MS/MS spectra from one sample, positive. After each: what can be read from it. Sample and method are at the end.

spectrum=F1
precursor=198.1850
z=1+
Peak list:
	55.0550, 46% = C4H7+
	57.0706, 30% = C4H9+
	69.0705, 46% = C5H9+
	81.0704, 25% = C6H9+
	83.0860, 77% = C6H11+
	86.0605, 17% = C4H8NO+
	93.0703, 15% = C7H9+
	95.0859, 21% = C7H11+
	97.0651, 20% = C6H9O+
	97.1015, 49% = C7H13+
	100.0760, 23% = C5H10NO+ (loss of C7H14)
	107.0858, 26% = C8H11+ (loss of C4H13NO)
	111.0806, 17% = C7H11O+ (loss of C5H13N)
	114.0915, 20% = C6H12NO+ (loss of C6H12)
	121.1014, 18% = C9H13+ (loss of C3H11NO)
	163.1481, 64% = C12H19+ (loss of H2O + NH3)
	181.1586, 42% = C12H21O+ (loss of NH3)
	198.1852, 100% = C12H24NO+ (precursor)
Interpretation: The ion is C12H24NO+. (p = 1.00). RT = 2.5 min

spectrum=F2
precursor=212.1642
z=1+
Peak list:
	55.0550, 17% = C4H7+
	57.0706, 10% = C4H9+
	67.0549, 17% = C5H7+
	69.0705, 40% = C5H9+
	81.0704, 24% = C6H9+
	83.0860, 37% = C6H11+
	93.0703, 25% = C7H9+
	95.0859, 11% = C7H11+
	97.0651, 13% = C6H9O+
	100.0761, 9%
	107.0858, 19% = C8H11+
	111.0807, 9% = C7H11O+
	121.1013, 9% = C9H13+ (loss of C3H9NO2)
	149.1324, 39% = C11H17+ (loss of CH5NO2)
	166.1590, 49% = C11H20N+ (loss of CH2O2)
	167.1429, 15% = C11H19O+ (loss of CH3NO)
	184.1695, 14%
	212.1643, 100% = C12H22NO2+ (precursor)
Interpretation: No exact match. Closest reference: Dodecanedioic acid, O=C(O)CCCCCCCCCCC(=O)O ([M+H-H2O]+ 213.1485), shifted by -0.9840 (+HN -O). Ion formula C12H22NO2+. Likely change: O replaced by NH (such as acid to amide). The formula is firmer than the structure. RT = 2.5 min

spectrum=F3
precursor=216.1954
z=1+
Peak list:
	55.0549, 61% = C4H7+
	57.0706, 24% = C4H9+
	67.0548, 14% = C5H7+
	69.0705, 56% = C5H9+
	81.0704, 41% = C6H9+
	83.0860, 80% = C6H11+
	93.0703, 22% = C7H9+
	95.0859, 29% = C7H11+
	97.0651, 24% = C6H9O+
	97.1015, 51% = C7H13+
	107.0858, 35% = C8H11+
	111.0806, 19% = C7H11O+
	121.1013, 27% = C9H13+ (loss of C3H13NO2)
	125.0962, 17%
	163.1480, 100% = C12H19+ (loss of 2 H2O + NH3)
	181.1585, 70% = C12H21O+ (loss of H2O + NH3)
	198.1852, 41% = C12H24NO+ (loss of H2O)
	216.1956, 23% = C12H26NO2+ (precursor)
Interpretation: The ion is C12H26NO2+. (p = 1.00). RT = 2.5 min

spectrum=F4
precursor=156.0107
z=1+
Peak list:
	65.0392, 44% = C5H5+ (loss of CHNO2S)
	68.0501, 24% = C4H6N+ (loss of C2O2S)
	79.0184, 3%
	80.0500, 7% = C5H6N+ (loss of CO2S)
	92.0499, 66% = C6H6N+ (loss of O2S)
	96.0447, 4%
	108.0446, 100% = C6H6NO+ (loss of OS)
	110.0602, 34%
	110.0713, 5%
	156.0113, 8% = C6H6NO2S+ (precursor)
Interpretation: The ion is C6H6NO2S+. Likely class: Benzene and substituted derivatives. (p = 1.00). RT = 2.3 min

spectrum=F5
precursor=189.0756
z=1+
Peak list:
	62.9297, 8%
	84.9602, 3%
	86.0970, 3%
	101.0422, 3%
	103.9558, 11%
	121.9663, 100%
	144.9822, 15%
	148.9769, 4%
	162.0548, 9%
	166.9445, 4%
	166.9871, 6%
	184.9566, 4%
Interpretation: Not annotated. RT = 1.9 min

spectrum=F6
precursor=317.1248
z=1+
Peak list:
	159.0915, 9% = C10H11N2+
	181.0632, 5%
	183.0918, 5% = C12H11N2+
	184.0867, 4%
	185.0945, 5%
	196.0869, 10% = C12H10N3+
	197.0947, 4%
	198.1025, 11% = C12H12N3+
	212.0817, 8% = C12H10N3O+
	213.0892, 6%
	214.0972, 22% = C12H12N3O+
	228.1128, 32% = C13H14N3O+ (loss of C2H3NO3)
	229.0843, 6%
	268.0947, 4%
	274.1180, 10% = C14H16N3O3+ (loss of HNCO)
	285.0976, 11% = C14H13N4O3+ (loss of CH4O)
	299.1132, 100% = C15H15N4O3+ (loss of H2O)
	317.1229, 16% = C15H17N4O4+ (precursor)
Interpretation: Likely formula C15H16N4O4 ([M+H]+, ion C15H17N4O4+). Likely class: Pteridines and derivatives. (p = 0.94). RT = 2.3 min

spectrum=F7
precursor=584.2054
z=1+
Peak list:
	70.0657, 11% = C4H8N+
	71.0609, 8% = C3H7N2+
	77.0061, 10% = C2H5OS+
	84.0448, 11% = C4H6NO+
	118.0323, 24% = C4H8NOS+
	130.0323, 9% = C5H8NOS+
	131.0452, 12% = C4H7N2O3+
	147.0586, 55% = C5H11N2OS+
	149.0743, 27% = C5H13N2OS+
	177.0329, 24%
	185.0380, 14%
	231.0432, 33%
	325.0993, 100%
	436.1302, 8%
	437.1514, 9%
	454.1420, 40%
	566.1945, 9% = C21H36N5O9S2+ (loss of H2O)
	584.2040, 9% = C21H38N5O10S2+ (precursor)
Interpretation: Likely formula C21H37N5O10S2 ([M+H]+, ion C21H38N5O10S2+). (p = 0.95). RT = 2.0 min.
Structure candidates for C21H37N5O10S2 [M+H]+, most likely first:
CC(C)(CO)C(O)C(=O)NCCC(=O)NCCSSCC(NC(=O)CCC(N)C(=O)O)C(=O)NCC(=O)O (in silico) (23%)
none of these (77%)

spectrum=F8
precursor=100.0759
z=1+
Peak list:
	53.0394, 3%
	55.0550, 100% = C4H7+ (loss of CH3NO)
	57.0706, 76% = C4H9+ (loss of HNCO)
	72.0813, 6% = C4H10N+ (loss of CO)
	83.0496, 81% = C5H7O+ (loss of NH3)
	100.0760, 98% = C5H10NO+ (precursor)
Interpretation: The ion is C5H10NO+. (p = 1.00). RT = 2.5 min

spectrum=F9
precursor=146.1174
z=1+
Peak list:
	58.0659, 6% = C3H8N+ (loss of C4H8O2)
	69.0706, 5% = C5H9+ (loss of C2H7NO2)
	72.0530, 6%
	72.0813, 60% = C4H10N+ (loss of C3H6O2)
	81.0340, 11%
	82.0657, 8% = C5H8N+ (loss of C2H8O2)
	83.0495, 8% = C5H7O+ (loss of C2H9NO)
	84.0448, 6% = C4H6NO+ (loss of C3H10O)
	86.0605, 10% = C4H8NO+ (loss of C3H8O)
	86.0969, 100% = C5H12N+ (loss of C2H4O2)
	100.0478, 22%
	100.0760, 10% = C5H10NO+ (loss of C2H6O)
	110.0601, 9%
	111.0443, 7%
	112.1123, 14%
	118.0653, 17%
	128.0706, 12%
	146.1172, 6% = C7H16NO2+ (precursor)
Interpretation: The ion is C7H16NO2+. (p = 1.00). RT = 1.2 min

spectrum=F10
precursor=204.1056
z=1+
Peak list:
	55.0549, 23% = C4H7+
	58.9957, 52% = C2H3S+
	60.0451, 9% = C2H6NO+
	73.0112, 14% = C3H5S+
	76.0221, 17% = C2H6NS+
	79.0547, 8% = C6H7+
	81.0704, 55% = C6H9+
	83.0860, 12% = C6H11+
	86.0968, 12% = C5H12N+
	86.9903, 27% = C3H3OS+
	100.1124, 98% = C6H14N+
	105.0007, 19% = C3H5O2S+ (loss of C6H13N)
	115.0577, 19% = C6H11S+ (loss of C3H7NO2)
	116.0530, 8% = C5H10NS+ (loss of C4H8O2)
	158.0996, 39% = C8H16NS+ (loss of CH2O2)
	158.1173, 7% = C8H16NO2+ (loss of CH2S)
	187.0786, 100% = C9H15O2S+ (loss of NH3)
	204.1051, 96% = C9H18NO2S+ (precursor)
Interpretation: The ion is C9H18NO2S+. (p = 1.00). RT = 2.3 min

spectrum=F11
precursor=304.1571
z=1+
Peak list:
	56.0502, 11% = C3H6N+
	58.9957, 10% = C2H3S+
	67.0549, 8% = C5H7+
	69.0705, 8% = C5H9+
	79.0548, 5% = C6H7+
	81.0703, 13% = C6H9+
	87.0269, 7% = C4H7S+
	93.0701, 5% = C7H9+
	95.0860, 8% = C7H11+
	97.0110, 11% = C5H5S+
	121.1012, 6% = C9H13+
	182.1539, 16% = C11H20NO+
	223.1146, 8% = C13H19OS+ (loss of CH7NO3)
	240.1414, 17% = C13H22NOS+ (loss of CH2O2 + H2O)
	258.1518, 15% = C13H24NO2S+ (loss of CH2O2)
	286.1465, 15% = C14H24NO3S+ (loss of H2O)
	287.1299, 5%
	304.1571, 100% = C14H26NO4S+ (precursor)
Interpretation: The ion is C14H26NO4S+. (p = 1.00). RT = 2.4 min

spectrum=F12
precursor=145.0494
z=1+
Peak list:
	53.0393, 8% = C4H5+ (loss of C2H4O4)
	55.0185, 5% = C3H3O+ (loss of C3H6O3)
	57.0342, 5% = C3H5O+ (loss of C3H4O3)
	59.9412, 5%
	62.9297, 8%
	71.0497, 28% = C4H7O+ (loss of C2H2O3)
	81.0340, 9% = C5H5O+ (loss of CH2O2 + H2O)
	85.0287, 5% = C4H5O2+ (loss of C2H4O2)
	99.0444, 100% = C5H7O2+ (loss of CH2O2)
	121.9663, 23%
	122.0193, 17%
	127.0391, 23% = C6H7O3+ (loss of H2O)
	145.0495, 16% = C6H9O4+ (precursor)
Interpretation: The ion is C6H9O4+. (p = 1.00). RT = 1.3 min

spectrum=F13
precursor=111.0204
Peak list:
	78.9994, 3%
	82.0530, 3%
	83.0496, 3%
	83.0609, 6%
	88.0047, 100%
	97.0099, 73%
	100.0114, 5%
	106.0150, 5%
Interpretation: Not annotated. RT = 1.4 min

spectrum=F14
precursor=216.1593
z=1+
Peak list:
	67.0549, 5% = C5H7+
	69.0705, 25% = C5H9+
	79.0548, 6% = C6H7+
	81.0703, 6% = C6H9+
	83.0860, 4% = C6H11+
	93.0703, 9% = C7H9+
	95.0859, 6% = C7H11+
	97.0651, 7% = C6H9O+
	100.0761, 4% = C5H10NO+
	107.0858, 10% = C8H11+
	109.1014, 4% = C8H13+
	135.1169, 23% = C10H15+ (loss of CH7NO3)
	152.1434, 16% = C10H18N+ (loss of CH2O2 + H2O)
	153.1273, 12% = C10H17O+ (loss of CH5NO2)
	170.1538, 9% = C10H20NO+ (loss of CH2O2)
	180.1380, 5% = C11H18NO+ (loss of 2 H2O)
	198.1489, 100% = C11H20NO2+ (loss of H2O)
	199.0450, 13%
Interpretation: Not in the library, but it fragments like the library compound (CCCC(C)CC(CN)CC(=O)O) offset by +27.9949 = +CO. Likely C11H21NO3, observed as [M+H]+. Treat the relationship as a lead only. RT = 2.4 min

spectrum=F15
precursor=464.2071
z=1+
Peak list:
	70.0657, 25%
	76.0220, 87% = C2H6NS+
	83.0496, 24% = C5H7O+
	84.0448, 43% = C4H6NO+
	84.0812, 17% = C5H10N+
	86.0968, 30% = C5H12N+
	93.0703, 16%
	116.0166, 24% = C4H6NOS+
	120.0809, 16%
	130.0498, 27% = C5H8NO3+
	139.1116, 91% = C9H15O+
	162.0217, 50%
	171.0836, 18%
	177.0327, 26%
	179.0483, 100%
	233.0587, 21%
	308.0905, 77% = C10H18N3O6S+
	317.1522, 45%
Interpretation: Level 3: C19H33N3O8S | [M+H]+ | 4-hydroxynonenal glutathione or isomer | CCCCCC(O)C(CC=O)SCC(NC(=O)CCC(N)C(=O)O)C(=O)NCC(=O)O. RT = 2.3 min

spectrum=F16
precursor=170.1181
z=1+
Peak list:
	55.0549, 78% = C4H7+
	56.9655, 28%
	67.0548, 44% = C5H7+
	79.0547, 81% = C6H7+ (loss of C3H9NO2)
	81.0704, 38% = C6H9+ (loss of C3H7NO2)
	83.0860, 89% = C6H11+ (loss of C3H5NO2)
	92.0498, 36% = C6H6N+ (loss of C3H10O2)
	93.0577, 69% = C6H7N+•
	97.1016, 100% = C7H13+ (loss of C2H3NO2)
	107.0859, 84% = C8H11+ (loss of CH5NO2)
	124.1122, 54% = C8H14N+ (loss of CH2O2)
	125.0961, 77% = C8H13O+ (loss of CH3NO)
	126.0549, 33% = C6H8NO2+ (loss of C3H8)
	128.9507, 92%
	138.0630, 42%
	142.1228, 33% = C8H16NO+ (loss of CO)
	146.9615, 54%
	170.1179, 73% = C9H16NO2+ (precursor)
Interpretation: The ion is C9H16NO2+. (p = 0.99). RT = 2.3 min

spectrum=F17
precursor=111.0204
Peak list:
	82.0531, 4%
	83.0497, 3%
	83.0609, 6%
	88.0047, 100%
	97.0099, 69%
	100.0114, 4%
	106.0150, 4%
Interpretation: Unassigned. RT = 1.6 min

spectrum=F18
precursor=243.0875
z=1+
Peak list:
	130.0652, 1% = C9H8N+
	145.0759, 3% = C9H9N2+ (loss of C3H2N2O2)
	170.0712, 4% = C10H8N3+ (loss of C2H3NO2)
	172.0867, 34% = C10H10N3+ (loss of C2HNO2)
	198.0661, 13% = C11H8N3O+ (loss of CH3NO)
	200.0816, 5% = C11H10N3O+ (loss of HNCO)
	216.0765, 25% = C11H10N3O2+ (loss of HCN)
	243.0872, 100% = C12H11N4O2+ (precursor)
Interpretation: [M+H]+ of lumichrome (C12H10N4O2); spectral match. Cc1cc2nc3[nH]c(=O)[nH]c(=O)c3nc2cc1C. RT = 2.4 min

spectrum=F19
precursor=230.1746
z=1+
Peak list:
	55.0549, 6% = C4H7+
	57.0706, 4% = C4H9+
	67.0549, 8% = C5H7+
	69.0705, 16% = C5H9+
	81.0704, 10% = C6H9+
	83.0860, 16% = C6H11+
	93.0703, 10% = C7H9+
	95.0859, 4% = C7H11+
	97.0652, 5% = C6H9O+
	100.0761, 3% = C5H10NO+
	107.0858, 8% = C8H11+
	111.0807, 4% = C7H11O+
	149.1325, 16%
	166.1590, 18%
	167.1431, 7% = C11H19O+ (loss of CH5NO2)
	184.1695, 6%
	194.1541, 5% = C12H20NO+ (loss of 2 H2O)
	212.1644, 100% = C12H22NO2+ (loss of H2O)
Interpretation: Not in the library, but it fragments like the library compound (CCCC(C)CC(CN)CC(=O)O) offset by +42.0106 = +C2H2O. So [M+H]+ of C12H23NO3. Treat the relationship as a lead only. RT = 2.5 min

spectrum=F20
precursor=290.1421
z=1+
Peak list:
	56.0502, 10% = C3H6N+
	58.9957, 10% = C2H3S+
	67.0548, 10% = C5H7+
	76.0220, 9% = C2H6NS+
	86.0063, 12% = C3H4NS+
	91.0546, 7% = C7H7+
	93.0702, 14% = C7H9+
	97.0109, 12% = C5H5S+
	109.1013, 9% = C8H13+
	132.0113, 11% = C4H6NO2S+
	135.0804, 9% = C9H11O+
	154.1225, 14% = C9H16NO+
	186.1487, 8% = C10H20NO2+
	212.1100, 16% = C11H18NOS+ (loss of C2H6O3)
	244.1361, 8% = C12H22NO2S+ (loss of CH2O2)
	258.1151, 9% = C12H20NO3S+ (loss of CH4O)
	273.1148, 20% = C13H21O4S+ (loss of NH3)
	290.1414, 100% = C13H24NO4S+ (precursor)
Interpretation: Likely formula C13H23NO4S ([M+H]+, ion C13H24NO4S+). (p = 0.99). RT = 2.4 min.
Structure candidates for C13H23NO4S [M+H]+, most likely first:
COC(=O)CCCCCCCC1NC(C(=O)O)CS1 (in silico) (19%)
none of these (81%)

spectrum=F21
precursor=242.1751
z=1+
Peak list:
	67.0549, 27% = C5H7+
	81.0705, 58% = C6H9+
	91.0546, 35% = C7H7+
	93.0702, 32% = C7H9+
	95.0858, 81% = C7H11+
	97.0652, 29% = C6H9O+
	105.0698, 34% = C8H9+
	119.0856, 57% = C9H11+
	123.0803, 34% = C8H11O+
	133.1015, 26% = C10H13+
	161.1324, 100% = C12H17+ (loss of CH7NO3)
	168.0571, 36%
	171.1169, 43% = C13H15+ (loss of H9NO3)
	179.1427, 58% = C12H19O+ (loss of CH5NO2)
	189.1272, 50% = C13H17O+ (loss of 2 H2O + NH3)
	207.1379, 48% = C13H19O2+ (loss of H2O + NH3)
	225.1488, 34% = C13H21O3+ (loss of NH3)
	242.1751, 80% = C13H24NO3+ (precursor)
Interpretation: The ion is C13H24NO3+. (p = 0.99). RT = 2.4 min

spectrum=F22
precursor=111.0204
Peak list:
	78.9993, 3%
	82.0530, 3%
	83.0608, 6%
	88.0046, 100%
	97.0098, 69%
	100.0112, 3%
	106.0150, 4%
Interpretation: No annotation. RT = 1.8 min

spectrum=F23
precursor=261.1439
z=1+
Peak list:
	56.0501, 3% = C3H6N+
	84.0449, 58% = C4H6NO+
	86.0969, 100% = C5H12N+
	98.9845, 8%
	130.0498, 11% = C5H8NO3+
	132.1019, 61% = C6H14NO2+
	142.0501, 5% = C6H8NO3+
	198.1123, 12% = C10H16NO3+ (loss of CH5NO2)
	237.9079, 4%
	244.1174, 12% = C11H18NO5+ (loss of NH3)
Interpretation: Neutral formula C11H20N2O5 ([M+H]+); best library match gamma-Glutamylleucine, SMILES CC(C)CC(N=C(O)CCC(N)C(=O)O)C(=O)O. No standard was run, so an isomer is possible. RT = 1.4 min

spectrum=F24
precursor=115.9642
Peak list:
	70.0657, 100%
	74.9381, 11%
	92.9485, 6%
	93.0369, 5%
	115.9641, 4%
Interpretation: Not annotated. RT = 1.7 min

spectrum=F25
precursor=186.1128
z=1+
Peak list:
	59.9411, 5%
	69.0704, 7% = C5H9+
	70.0293, 9% = C3H4NO+
	72.0450, 8% = C3H6NO+
	80.0500, 11% = C5H6N+
	84.0449, 13% = C4H6NO+
	84.0812, 18% = C5H10N+
	86.0969, 9% = C5H12N+
	98.0603, 5% = C5H8NO+ (loss of C4H8O2)
	112.1123, 5% = C7H14N+ (loss of C2H2O3)
	115.9542, 8%
	122.0965, 16% = C8H12N+ (loss of CH2O2 + H2O)
	126.0549, 5% = C6H8NO2+ (loss of C3H8O)
	132.9570, 6%
	133.9646, 7%
	140.1069, 100% = C8H14NO+ (loss of CH2O2)
	162.9670, 5%
	186.1124, 65% = C9H16NO3+ (precursor)
Interpretation: The ion is C9H16NO3+. (p = 1.00). RT = 2.3 min

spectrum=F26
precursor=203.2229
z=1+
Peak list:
	58.0658, 12% = C3H8N+
	72.0814, 7% = C4H10N+
	84.0813, 26% = C5H10N+
	86.0968, 7%
	112.1123, 100%
	115.9542, 3%
	129.1387, 83% = C7H17N2+ (loss of C3H10N2)
	133.9647, 4%
	148.9767, 3%
	203.2230, 21% = C10H27N4+ (precursor)
Interpretation: [M+H]+, C10H26N4, NCCCNCCCCNCCCN, Spermine [level 2]. RT = 1.4 min

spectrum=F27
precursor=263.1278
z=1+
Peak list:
	55.0186, 16% = C3H3O+
	79.0547, 36% = C6H7+
	81.0340, 59% = C5H5O+
	91.0546, 21% = C7H7+
	93.0703, 31% = C7H9+
	105.0702, 11% = C8H9+
	107.0493, 49% = C7H7O+
	109.0285, 13% = C6H5O2+
	121.0648, 100% = C8H9O+
	143.0854, 11% = C11H11+
	147.0440, 26% = C9H7O2+
	149.0596, 58% = C9H9O2+
	163.0751, 20% = C10H11O2+
	185.0960, 14% = C13H13O+ (loss of C2H6O3)
	203.1066, 12% = C13H15O2+ (loss of C2H4O2)
	213.0905, 20% = C14H13O2+ (loss of CH6O2)
	231.1012, 23% = C14H15O3+ (loss of CH4O)
	263.1267, 28% = C15H19O4+ (precursor)
Interpretation: The ion is C15H19O4+. (p = 0.97). RT = 2.4 min

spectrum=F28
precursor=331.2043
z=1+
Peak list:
	55.0550, 6% = C4H7+
	58.9957, 8% = C2H3S+
	67.0548, 9% = C5H7+
	76.0220, 6% = C2H6NS+
	79.0548, 7% = C6H7+
	81.0704, 12% = C6H9+
	83.0861, 5% = C6H11+
	93.0702, 8% = C7H9+
	95.0858, 11% = C7H11+
	97.0110, 17% = C5H5S+
	107.0858, 7% = C8H11+
	137.0461, 19%
	210.1851, 69% = C13H24NO+
	251.1459, 8% = C15H23OS+ (loss of CH8N2O2)
	268.1725, 27% = C15H26NOS+ (loss of CH5NO2)
	286.1831, 10% = C15H28NO2S+ (loss of CH3NO)
	314.1780, 16% = C16H28NO3S+ (loss of NH3)
	331.2053, 100% = C16H31N2O3S+ (precursor)
Interpretation: Likely formula C16H30N2O3S ([M+H]+, ion C16H31N2O3S+). (p = 0.83). RT = 2.4 min

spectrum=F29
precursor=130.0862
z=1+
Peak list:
	56.0502, 3%
	84.0449, 100% = C4H6NO+ (loss of C2H6O)
	84.0813, 10% = C5H10N+ (loss of CH2O2)
	97.0080, 3%
	130.0863, 7% = C6H12NO2+ (precursor)
Interpretation: The ion is C6H12NO2+. (p = 1.00). RT = 1.5 min

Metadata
Source: Golden Syrian hamster
Instrument: Q Exactive Plus
Study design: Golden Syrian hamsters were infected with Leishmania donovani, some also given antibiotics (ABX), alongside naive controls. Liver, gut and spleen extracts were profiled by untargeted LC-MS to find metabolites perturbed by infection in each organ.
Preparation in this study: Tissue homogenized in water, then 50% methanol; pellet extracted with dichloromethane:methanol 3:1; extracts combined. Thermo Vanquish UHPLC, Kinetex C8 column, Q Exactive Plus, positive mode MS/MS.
Sample: health: infected with Leishmania donovani; treatment: no antibiotics; method: C8 column, positive mode, Q Exactive Plus; material: liver
Study: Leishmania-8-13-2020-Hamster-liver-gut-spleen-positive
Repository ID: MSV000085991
